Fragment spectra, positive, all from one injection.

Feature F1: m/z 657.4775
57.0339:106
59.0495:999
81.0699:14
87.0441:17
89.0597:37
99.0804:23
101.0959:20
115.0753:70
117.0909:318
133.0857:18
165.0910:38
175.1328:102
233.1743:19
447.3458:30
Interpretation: Best structure, with high confidence: PPG (11), CC(O)COC(C)COC(C)COC(C)COC(C)COC(C)COC(C)COC(C)COC(C)COC(C)COC(C)CO (C33H68O12, [M+H]+). Likely class: Organooxygen compounds. RT 5.5 min.
Candidates for C33H68O12 [M+H]+, with the chance of each: PPG (11), CC(O)COC(C)COC(C)COC(C)COC(C)COC(C)COC(C)COC(C)COC(C)COC(C)COC(C)CO, p=0.92; other, p=0.08
Fragment ions: m/z 57.0339 C3H5O+; m/z 59.0495 C3H7O+; m/z 115.0753 C6H11O2+; m/z 117.0909 C6H13O2+; m/z 175.1328 C9H19O3+

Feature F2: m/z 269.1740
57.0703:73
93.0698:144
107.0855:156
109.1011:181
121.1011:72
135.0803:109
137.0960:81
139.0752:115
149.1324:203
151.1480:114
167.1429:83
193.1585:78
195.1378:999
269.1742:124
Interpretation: C15H25O4+; most likely C15H24O4 as [M+H]+. No structure assigned. RT 5.6 min.
Fragment ions: m/z 57.0703 C4H9+; m/z 93.0698 C7H9+; m/z 107.0855 C8H11+; m/z 109.1011 C8H13+; m/z 121.1011 C9H13+; m/z 135.0803 C9H11O+; m/z 137.0960 C9H13O+; m/z 139.0752 C8H11O2+; m/z 149.1324 C11H17+; m/z 151.1480 C11H19+; m/z 167.1429 C11H19O+; m/z 193.1585 C13H21O+ (loss of C2H4O3); m/z 195.1378 C12H19O2+ (loss of C3H6O2); m/z 269.1742 C15H25O4+ precursor

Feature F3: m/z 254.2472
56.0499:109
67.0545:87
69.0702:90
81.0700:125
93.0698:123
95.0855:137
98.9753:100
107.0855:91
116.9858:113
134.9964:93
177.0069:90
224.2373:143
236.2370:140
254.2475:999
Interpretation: Composition C16H32NO+; not identified further. RT 5.6 min.
Fragment ions: m/z 56.0499 C3H6N+; m/z 67.0545 C5H7+; m/z 69.0702 C5H9+; m/z 81.0700 C6H9+; m/z 93.0698 C7H9+; m/z 95.0855 C7H11+; m/z 107.0855 C8H11+; m/z 224.2373 C15H30N+ (loss of CH2O); m/z 236.2370 C16H30N+ (loss of H2O); m/z 254.2475 C16H32NO+ precursor

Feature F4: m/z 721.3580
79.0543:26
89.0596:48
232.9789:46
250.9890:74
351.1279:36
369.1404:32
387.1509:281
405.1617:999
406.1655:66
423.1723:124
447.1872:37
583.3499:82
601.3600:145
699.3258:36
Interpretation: Unknown. RT 5.6 min.

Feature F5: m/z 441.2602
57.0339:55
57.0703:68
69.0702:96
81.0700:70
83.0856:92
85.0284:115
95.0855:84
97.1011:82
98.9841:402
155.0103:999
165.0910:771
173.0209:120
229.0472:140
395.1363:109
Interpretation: Composition C25H38NaO5+; not identified further. This ion alone may not settle the call. RT 5.6 min.
Fragment ions: m/z 57.0339 C3H5O+; m/z 57.0703 C4H9+; m/z 69.0702 C5H9+; m/z 81.0700 C6H9+; m/z 83.0856 C6H11+; m/z 85.0284 C4H5O2+; m/z 95.0855 C7H11+; m/z 97.1011 C7H13+; m/z 165.0910 C10H13O2+; m/z 173.0209 C8H6NaO3+; m/z 229.0472 C11H10NaO4+

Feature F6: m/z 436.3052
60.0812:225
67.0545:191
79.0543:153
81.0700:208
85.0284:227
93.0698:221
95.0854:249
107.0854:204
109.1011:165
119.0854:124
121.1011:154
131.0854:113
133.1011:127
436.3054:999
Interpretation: Level 3: CAR 18:4;O | C25H41NO5 | [M+H]+. The places of the oxygens and of any double bond are not determined. RT 5.6 min.
Fragment ions: m/z 60.0812 C3H10N+; m/z 67.0545 C5H7+; m/z 79.0543 C6H7+; m/z 81.0700 C6H9+; m/z 85.0284 C4H5O2+; m/z 93.0698 C7H9+; m/z 95.0854 C7H11+; m/z 107.0854 C8H11+; m/z 109.1011 C8H13+; m/z 119.0854 C9H11+; m/z 121.1011 C9H13+; m/z 131.0854 C10H11+; m/z 436.3054 C25H42NO5+ precursor

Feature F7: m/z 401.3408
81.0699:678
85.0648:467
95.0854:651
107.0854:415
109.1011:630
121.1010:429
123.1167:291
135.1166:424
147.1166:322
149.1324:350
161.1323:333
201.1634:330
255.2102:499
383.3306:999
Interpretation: Composition C27H45O2+; not identified further. RT 5.6 min.
Fragment ions: m/z 81.0699 C6H9+; m/z 85.0648 C5H9O+; m/z 95.0854 C7H11+; m/z 107.0854 C8H11+; m/z 109.1011 C8H13+; m/z 121.1010 C9H13+; m/z 123.1167 C9H15+; m/z 135.1166 C10H15+; m/z 147.1166 C11H15+; m/z 149.1324 C11H17+; m/z 161.1323 C12H17+; m/z 201.1634 C15H21+; m/z 255.2102 C19H27+; m/z 383.3306 C27H43O+ (loss of H2O)

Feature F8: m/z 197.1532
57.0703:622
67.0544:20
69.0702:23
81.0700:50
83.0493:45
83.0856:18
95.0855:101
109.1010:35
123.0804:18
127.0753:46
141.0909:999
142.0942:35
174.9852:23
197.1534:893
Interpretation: C12H21O2+; most likely C12H20O2 as [M+H]+. No structure assigned. RT 5.6 min.
Candidates for C12H20O2 [M+H]+, with the chance of each: 2-tert-butyl-5,5-dimethylcyclohexane-1,3-dione, CC1(C)CC(=O)C(C(C)(C)C)C(=O)C1, p=0.44; 5,5-dimethyl-3-(2-methylpropoxy)cyclohex-2-en-1-one, CC(C)COC1=CC(=O)CC(C)(C)C1, p=0.06; other, p=0.50
Fragment ions: m/z 57.0703 C4H9+; m/z 81.0700 C6H9+; m/z 83.0493 C5H7O+; m/z 95.0855 C7H11+; m/z 127.0753 C7H11O2+ (loss of C5H10); m/z 141.0909 C8H13O2+ (loss of C4H8); m/z 197.1534 C12H21O2+ precursor

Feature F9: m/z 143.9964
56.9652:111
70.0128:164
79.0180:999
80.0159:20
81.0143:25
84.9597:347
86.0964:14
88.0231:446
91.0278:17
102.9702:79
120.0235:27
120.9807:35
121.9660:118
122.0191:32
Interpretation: Unknown. RT 5.7 min.

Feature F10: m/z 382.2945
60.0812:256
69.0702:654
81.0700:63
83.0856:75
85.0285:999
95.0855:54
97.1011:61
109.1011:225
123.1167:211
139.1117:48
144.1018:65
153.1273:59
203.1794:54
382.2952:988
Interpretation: [M+H]+ of CAR 15:2, C22H39NO4 (rule-based lipid annotation). RT 5.7 min.
Fragment ions: m/z 60.0812 C3H10N+; m/z 69.0702 C5H9+; m/z 81.0700 C6H9+; m/z 83.0856 C6H11+; m/z 85.0285 C4H5O2+; m/z 95.0855 C7H11+; m/z 97.1011 C7H13+; m/z 109.1011 C8H13+; m/z 123.1167 C9H15+; m/z 139.1117 C9H15O+; m/z 144.1018 C7H14NO2+; m/z 153.1273 C10H17O+; m/z 203.1794 C15H23+; m/z 382.2952 C22H40NO4+ precursor

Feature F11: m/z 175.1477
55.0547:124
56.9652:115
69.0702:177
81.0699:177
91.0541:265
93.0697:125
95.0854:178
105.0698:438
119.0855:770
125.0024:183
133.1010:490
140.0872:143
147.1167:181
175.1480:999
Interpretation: Composition C13H19+; not identified further. RT 5.8 min.
Fragment ions: m/z 55.0547 C4H7+; m/z 69.0702 C5H9+; m/z 81.0699 C6H9+ (loss of C7H10); m/z 91.0541 C7H7+ (loss of C6H12); m/z 93.0697 C7H9+ (loss of C6H10); m/z 95.0854 C7H11+ (loss of C6H8); m/z 105.0698 C8H9+ (loss of C5H10); m/z 119.0855 C9H11+ (loss of C4H8); m/z 147.1167 C11H15+ (loss of C2H4); m/z 175.1480 C13H19+ precursor

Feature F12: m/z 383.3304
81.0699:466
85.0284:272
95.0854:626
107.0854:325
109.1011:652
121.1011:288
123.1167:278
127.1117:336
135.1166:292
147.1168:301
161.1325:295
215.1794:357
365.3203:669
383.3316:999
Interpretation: Level 2: 24-oxocholesterol (LMST01010133) | C27H44O2 | [M+H-H2O]+ | C1CC(O)CC2=CCC3C(CCC4(C)C(C(C)CCC(=O)C(C)C)CCC34)C12C. RT 5.8 min.
Fragment ions: m/z 81.0699 C6H9+; m/z 95.0854 C7H11+; m/z 107.0854 C8H11+; m/z 109.1011 C8H13+; m/z 121.1011 C9H13+; m/z 123.1167 C9H15+; m/z 127.1117 C8H15O+; m/z 135.1166 C10H15+; m/z 147.1168 C11H15+; m/z 161.1325 C12H17+; m/z 215.1794 C16H23+; m/z 365.3203 C27H41+ (loss of H2O); m/z 383.3316 C27H43O+ precursor

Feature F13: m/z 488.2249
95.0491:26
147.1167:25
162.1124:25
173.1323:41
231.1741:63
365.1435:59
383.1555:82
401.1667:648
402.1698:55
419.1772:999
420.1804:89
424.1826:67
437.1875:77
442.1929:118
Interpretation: Not annotated. RT 5.8 min.

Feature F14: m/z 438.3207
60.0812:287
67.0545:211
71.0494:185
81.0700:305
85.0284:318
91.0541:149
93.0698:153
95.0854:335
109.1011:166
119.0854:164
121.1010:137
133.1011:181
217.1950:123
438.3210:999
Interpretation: CAR 18:3;O, C25H43NO5, [M+H]+; acylcarnitine by its class-specific fragments. The places of the oxygens and of any double bond are not determined. RT 5.9 min.
Fragment ions: m/z 60.0812 C3H10N+; m/z 67.0545 C5H7+; m/z 71.0494 C4H7O+; m/z 81.0700 C6H9+; m/z 85.0284 C4H5O2+; m/z 91.0541 C7H7+; m/z 93.0698 C7H9+; m/z 95.0854 C7H11+; m/z 109.1011 C8H13+; m/z 119.0854 C9H11+; m/z 121.1010 C9H13+; m/z 217.1950 C16H25+; m/z 438.3210 C25H44NO5+ precursor

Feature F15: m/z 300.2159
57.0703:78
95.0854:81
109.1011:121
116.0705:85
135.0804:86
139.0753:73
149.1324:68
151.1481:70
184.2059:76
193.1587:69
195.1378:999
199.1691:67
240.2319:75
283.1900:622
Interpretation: Composition C16H30NO4+; not identified further. RT 5.9 min.
Fragment ions: m/z 57.0703 C4H9+; m/z 95.0854 C7H11+; m/z 109.1011 C8H13+; m/z 135.0804 C9H11O+; m/z 139.0753 C8H11O2+; m/z 149.1324 C11H17+; m/z 151.1481 C11H19+; m/z 184.2059 C12H26N+; m/z 193.1587 C13H21O+; m/z 195.1378 C12H19O2+; m/z 199.1691 C12H23O2+; m/z 283.1900 C16H27O4+ (loss of NH3)

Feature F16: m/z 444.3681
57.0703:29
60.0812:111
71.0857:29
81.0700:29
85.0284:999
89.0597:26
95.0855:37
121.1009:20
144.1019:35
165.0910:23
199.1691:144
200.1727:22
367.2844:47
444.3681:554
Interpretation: CAR 18:0;O, C25H49NO5, [M+H]+; acylcarnitine by its class-specific fragments. Only the carbons, unsaturation and extra oxygens of the chain are known. RT 6.0 min.
Fragment ions: m/z 60.0812 C3H10N+; m/z 85.0284 C4H5O2+; m/z 199.1691 C12H23O2+; m/z 367.2844 C22H39O4+ (loss of C3H11NO); m/z 444.3681 C25H50NO5+ precursor

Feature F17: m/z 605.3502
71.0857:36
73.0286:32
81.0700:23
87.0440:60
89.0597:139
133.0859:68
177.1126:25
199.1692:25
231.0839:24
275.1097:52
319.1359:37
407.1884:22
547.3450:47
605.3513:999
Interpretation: C28H54NaO12+; most likely C28H54O12 as [M+Na]+. No structure assigned. RT 6.0 min.
Candidates for C28H54O12 [M+Na]+, with the chance of each: CCCCCCCCCC(=O)OCCOCCOCCOCCOCCOCCOCCOCCOCC(=O)O, p=0.43; other, p=0.57
Fragment ions: m/z 71.0857 C5H11+; m/z 73.0286 C3H5O2+; m/z 81.0700 C6H9+; m/z 87.0440 C4H7O2+; m/z 89.0597 C4H9O2+; m/z 177.1126 C8H17O4+; m/z 199.1692 C12H23O2+; m/z 231.0839 C8H16NaO6+; m/z 275.1097 C10H20NaO7+; m/z 319.1359 C12H24NaO8+; m/z 407.1884 C16H32NaO10+; m/z 605.3513 C28H54NaO12+ precursor

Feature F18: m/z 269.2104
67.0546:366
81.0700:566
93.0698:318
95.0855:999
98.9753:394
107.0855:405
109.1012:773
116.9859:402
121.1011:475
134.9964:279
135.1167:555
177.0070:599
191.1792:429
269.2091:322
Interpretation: Composition C16H29O3+; not identified further. RT 6.0 min.
Fragment ions: m/z 67.0546 C5H7+; m/z 81.0700 C6H9+; m/z 93.0698 C7H9+; m/z 95.0855 C7H11+; m/z 107.0855 C8H11+; m/z 109.1012 C8H13+; m/z 121.1011 C9H13+; m/z 135.1167 C10H15+; m/z 191.1792 C14H23+ (loss of C2H6O3); m/z 269.2091 C16H29O3+ precursor

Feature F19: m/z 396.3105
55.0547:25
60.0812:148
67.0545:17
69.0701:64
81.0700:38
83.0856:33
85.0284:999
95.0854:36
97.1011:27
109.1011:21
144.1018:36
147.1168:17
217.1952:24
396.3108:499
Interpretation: [M+H]+ of CAR 16:2, C23H41NO4 (rule-based lipid annotation). The chain is known only by its carbons and double bonds. RT 6.0 min.
Fragment ions: m/z 60.0812 C3H10N+; m/z 69.0701 C5H9+; m/z 85.0284 C4H5O2+; m/z 396.3108 C23H42NO4+ precursor

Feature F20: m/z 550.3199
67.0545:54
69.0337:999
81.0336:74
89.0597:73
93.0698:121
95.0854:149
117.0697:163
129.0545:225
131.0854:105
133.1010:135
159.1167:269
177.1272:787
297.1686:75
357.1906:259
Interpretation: C26H48NO11+; most likely C26H44O11 as [M+NH4]+. No structure assigned. Likely class: Carboxylic acids and derivatives. RT 6.1 min.
Fragment ions: m/z 67.0545 C5H7+; m/z 69.0337 C4H5O+; m/z 81.0336 C5H5O+; m/z 89.0597 C4H9O2+; m/z 93.0698 C7H9+; m/z 95.0854 C7H11+; m/z 117.0697 C9H9+; m/z 129.0545 C6H9O3+; m/z 131.0854 C10H11+; m/z 159.1167 C12H15+; m/z 177.1272 C12H17O+; m/z 297.1686 C16H25O5+; m/z 357.1906 C18H29O7+

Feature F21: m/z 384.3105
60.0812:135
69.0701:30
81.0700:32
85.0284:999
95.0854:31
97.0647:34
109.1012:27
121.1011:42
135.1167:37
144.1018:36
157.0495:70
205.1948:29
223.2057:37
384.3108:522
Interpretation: Level 3: CAR 15:1 | C22H41NO4 | [M+H]+. RT 6.1 min.
Fragment ions: m/z 60.0812 C3H10N+; m/z 85.0284 C4H5O2+; m/z 121.1011 C9H13+; m/z 157.0495 C7H9O4+; m/z 384.3108 C22H42NO4+ precursor

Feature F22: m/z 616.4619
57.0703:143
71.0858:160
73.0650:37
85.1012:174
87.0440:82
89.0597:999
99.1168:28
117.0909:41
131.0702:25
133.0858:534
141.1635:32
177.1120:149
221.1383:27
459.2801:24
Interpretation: C30H66NO11+; most likely C30H62O11 as [M+NH4]+. No structure assigned. Likely class: Organooxygen compounds. RT 6.2 min.
Candidates for C30H62O11 [M+NH4]+, with the chance of each: CCCCCCCCCCOCCOCCOCCOCCOCCOCCOCCOCCOCCOCCO, p=0.46; other, p=0.54
Fragment ions: m/z 57.0703 C4H9+; m/z 71.0858 C5H11+; m/z 85.1012 C6H13+; m/z 87.0440 C4H7O2+; m/z 89.0597 C4H9O2+; m/z 117.0909 C6H13O2+; m/z 177.1120 C8H17O4+

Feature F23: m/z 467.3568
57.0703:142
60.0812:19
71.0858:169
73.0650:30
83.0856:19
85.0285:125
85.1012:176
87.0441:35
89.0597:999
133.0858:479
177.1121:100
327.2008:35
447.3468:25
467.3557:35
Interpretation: C24H51O8+; most likely C24H50O8 as [M+H]+. No structure assigned. Likely class: Organooxygen compounds. RT 6.2 min.
Candidates for C24H50O8 [M+H]+, with the chance of each: CCCCCCCCCCOCCOCCOCCOCCOCCOCCOCCO, p=0.47; other, p=0.53
Fragment ions: m/z 57.0703 C4H9+; m/z 71.0858 C5H11+; m/z 85.0285 C4H5O2+; m/z 85.1012 C6H13+; m/z 89.0597 C4H9O2+; m/z 177.1121 C8H17O4+; m/z 467.3557 C24H51O8+ precursor

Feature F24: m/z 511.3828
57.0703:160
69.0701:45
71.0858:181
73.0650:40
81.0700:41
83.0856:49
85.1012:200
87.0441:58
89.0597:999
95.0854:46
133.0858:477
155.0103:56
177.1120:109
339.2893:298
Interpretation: C26H55O9+; most likely C26H54O9 as [M+H]+. No structure assigned. Likely class: Organooxygen compounds. RT 6.2 min.
Candidates for C26H54O9 [M+H]+, with the chance of each: CCCCCCCCCCOCCOCCOCCOCCOCCOCCOCCOCCO, p=0.43; other, p=0.57
Fragment ions: m/z 57.0703 C4H9+; m/z 69.0701 C5H9+; m/z 71.0858 C5H11+; m/z 73.0650 C4H9O+; m/z 81.0700 C6H9+; m/z 83.0856 C6H11+; m/z 85.1012 C6H13+; m/z 87.0441 C4H7O2+; m/z 89.0597 C4H9O2+; m/z 95.0854 C7H11+; m/z 177.1120 C8H17O4+

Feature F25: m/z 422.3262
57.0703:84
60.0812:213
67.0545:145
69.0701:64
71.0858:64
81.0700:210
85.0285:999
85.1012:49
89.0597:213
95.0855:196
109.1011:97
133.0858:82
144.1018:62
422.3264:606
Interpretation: Level 3: CAR 18:3 | C25H43NO4 | [M+H]+. RT 6.3 min.
Fragment ions: m/z 57.0703 C4H9+; m/z 60.0812 C3H10N+; m/z 67.0545 C5H7+; m/z 69.0701 C5H9+; m/z 71.0858 C5H11+; m/z 81.0700 C6H9+; m/z 85.0285 C4H5O2+; m/z 85.1012 C6H13+; m/z 95.0855 C7H11+; m/z 109.1011 C8H13+; m/z 144.1018 C7H14NO2+; m/z 422.3264 C25H44NO4+ precursor

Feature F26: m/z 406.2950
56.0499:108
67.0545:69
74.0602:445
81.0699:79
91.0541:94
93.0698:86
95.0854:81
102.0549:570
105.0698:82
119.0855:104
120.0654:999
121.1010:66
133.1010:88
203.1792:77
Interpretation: C24H40NO4+; most likely C24H39NO4 as [M+H]+. No structure assigned. Likely class: Carboxylic acids and derivatives. RT 6.3 min.
Fragment ions: m/z 56.0499 C3H6N+; m/z 67.0545 C5H7+; m/z 74.0602 C3H8NO+; m/z 81.0699 C6H9+; m/z 91.0541 C7H7+; m/z 93.0698 C7H9+; m/z 95.0854 C7H11+; m/z 102.0549 C4H8NO2+; m/z 105.0698 C8H9+; m/z 119.0855 C9H11+; m/z 120.0654 C4H10NO3+; m/z 121.1010 C9H13+; m/z 203.1792 C15H23+

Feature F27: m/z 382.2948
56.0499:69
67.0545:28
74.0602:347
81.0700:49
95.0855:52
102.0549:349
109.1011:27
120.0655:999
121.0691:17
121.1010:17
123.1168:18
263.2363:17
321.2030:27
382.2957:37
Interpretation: Composition C22H40NO4+; not identified further. RT 6.3 min.
Fragment ions: m/z 56.0499 C3H6N+; m/z 74.0602 C3H8NO+; m/z 81.0700 C6H9+; m/z 95.0855 C7H11+; m/z 102.0549 C4H8NO2+; m/z 120.0655 C4H10NO3+; m/z 382.2957 C22H40NO4+ precursor

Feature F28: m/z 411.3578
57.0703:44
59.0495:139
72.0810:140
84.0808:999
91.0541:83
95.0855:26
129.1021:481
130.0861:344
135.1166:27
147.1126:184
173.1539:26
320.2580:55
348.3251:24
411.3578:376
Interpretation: C24H47N2O3+; most likely C24H46N2O3 as [M+H]+. No structure assigned. Likely class: Carboxylic acids and derivatives. RT 6.3 min.
Fragment ions: m/z 57.0703 C4H9+; m/z 59.0495 C3H7O+; m/z 72.0810 C4H10N+; m/z 84.0808 C5H10N+; m/z 91.0541 C7H7+; m/z 129.1021 C6H13N2O+; m/z 130.0861 C6H12NO2+; m/z 147.1126 C6H15N2O2+; m/z 411.3578 C24H47N2O3+ precursor

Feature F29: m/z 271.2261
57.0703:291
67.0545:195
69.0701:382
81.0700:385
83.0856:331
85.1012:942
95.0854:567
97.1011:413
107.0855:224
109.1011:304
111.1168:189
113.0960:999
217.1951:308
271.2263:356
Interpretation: C16H31O3+; most likely C16H30O3 as [M+H]+. No structure assigned. RT 6.3 min.
Fragment ions: m/z 57.0703 C4H9+; m/z 67.0545 C5H7+; m/z 69.0701 C5H9+; m/z 81.0700 C6H9+; m/z 83.0856 C6H11+; m/z 85.1012 C6H13+; m/z 95.0854 C7H11+; m/z 97.1011 C7H13+; m/z 107.0855 C8H11+; m/z 109.1011 C8H13+; m/z 111.1168 C8H15+; m/z 113.0960 C7H13O+; m/z 217.1951 C16H25+ (loss of 3 H2O); m/z 271.2263 C16H31O3+ precursor

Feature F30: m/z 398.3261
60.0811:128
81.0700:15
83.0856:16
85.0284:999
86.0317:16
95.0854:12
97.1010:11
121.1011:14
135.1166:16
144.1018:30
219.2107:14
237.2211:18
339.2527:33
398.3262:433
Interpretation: Composition C23H44NO4+; not identified further. RT 6.4 min.
Fragment ions: m/z 60.0811 C3H10N+; m/z 85.0284 C4H5O2+; m/z 398.3262 C23H44NO4+ precursor

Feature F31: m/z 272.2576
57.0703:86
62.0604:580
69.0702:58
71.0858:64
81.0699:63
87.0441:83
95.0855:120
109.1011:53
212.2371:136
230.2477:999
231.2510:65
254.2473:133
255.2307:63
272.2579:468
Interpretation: NAE 14:0, C16H33NO2, [M+H]+; N-acylethanolamine by its class-specific fragments. Branching and the place of the chain on the backbone are not determined. RT 6.4 min.
Fragment ions: m/z 57.0703 C4H9+; m/z 62.0604 C2H8NO+; m/z 69.0702 C5H9+; m/z 71.0858 C5H11+; m/z 81.0699 C6H9+; m/z 87.0441 C4H7O2+; m/z 95.0855 C7H11+; m/z 109.1011 C8H13+; m/z 212.2371 C14H30N+ (loss of C2H4O2); m/z 230.2477 C14H32NO+ (loss of C2H2O); m/z 254.2473 C16H32NO+ (loss of H2O); m/z 255.2307 C16H31O2+ (loss of NH3); m/z 272.2579 C16H34NO2+ precursor

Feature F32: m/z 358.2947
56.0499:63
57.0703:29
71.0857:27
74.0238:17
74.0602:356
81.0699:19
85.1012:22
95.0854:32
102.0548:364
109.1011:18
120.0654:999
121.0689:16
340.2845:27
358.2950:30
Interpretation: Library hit: Thr-C16:0; C20H39NO4; [M+H]+; CCCCCCCCCCCCCCCC(=O)NC(C(=O)O)C(C)O. The isomer CCCCCCCCCCCCCCCC(=O)NC(CCO)C(=O)O fits about as well. RT 6.5 min.
Fragment ions: m/z 56.0499 C3H6N+; m/z 57.0703 C4H9+; m/z 71.0857 C5H11+; m/z 74.0238 C2H4NO2+; m/z 74.0602 C3H8NO+; m/z 81.0699 C6H9+; m/z 85.1012 C6H13+; m/z 95.0854 C7H11+; m/z 102.0548 C4H8NO2+; m/z 109.1011 C8H13+; m/z 120.0654 C4H10NO3+; m/z 340.2845 C20H38NO3+ (loss of H2O); m/z 358.2950 C20H40NO4+ precursor

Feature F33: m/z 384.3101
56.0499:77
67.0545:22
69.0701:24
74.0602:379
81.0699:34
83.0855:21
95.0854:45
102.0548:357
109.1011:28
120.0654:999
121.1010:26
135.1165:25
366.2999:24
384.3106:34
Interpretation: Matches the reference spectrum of FA 18:1 amide of threonine: C22H41NO4, ion [M+H]+. Ambiguous: FA 18:1 amide of homoserine fits too. Belongs to N-acyl amide. RT 6.7 min.
Fragment ions: m/z 56.0499 C3H6N+; m/z 67.0545 C5H7+; m/z 69.0701 C5H9+; m/z 74.0602 C3H8NO+; m/z 81.0699 C6H9+; m/z 83.0855 C6H11+; m/z 95.0854 C7H11+; m/z 102.0548 C4H8NO2+; m/z 109.1011 C8H13+; m/z 120.0654 C4H10NO3+; m/z 121.1010 C9H13+; m/z 135.1165 C10H15+; m/z 366.2999 C22H40NO3+ (loss of H2O); m/z 384.3106 C22H42NO4+ precursor

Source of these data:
Source: Homo sapiens
Mass spectrometer: Q Exactive
Study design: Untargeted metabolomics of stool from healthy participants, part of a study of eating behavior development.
This injection: material: stool; method: C18 RP-UHPLC, Q Exactive, positive mode; clinical group: healthy; extract: ethanol-water (9:1)
Project: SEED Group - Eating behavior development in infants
Keywords: Metabolomics
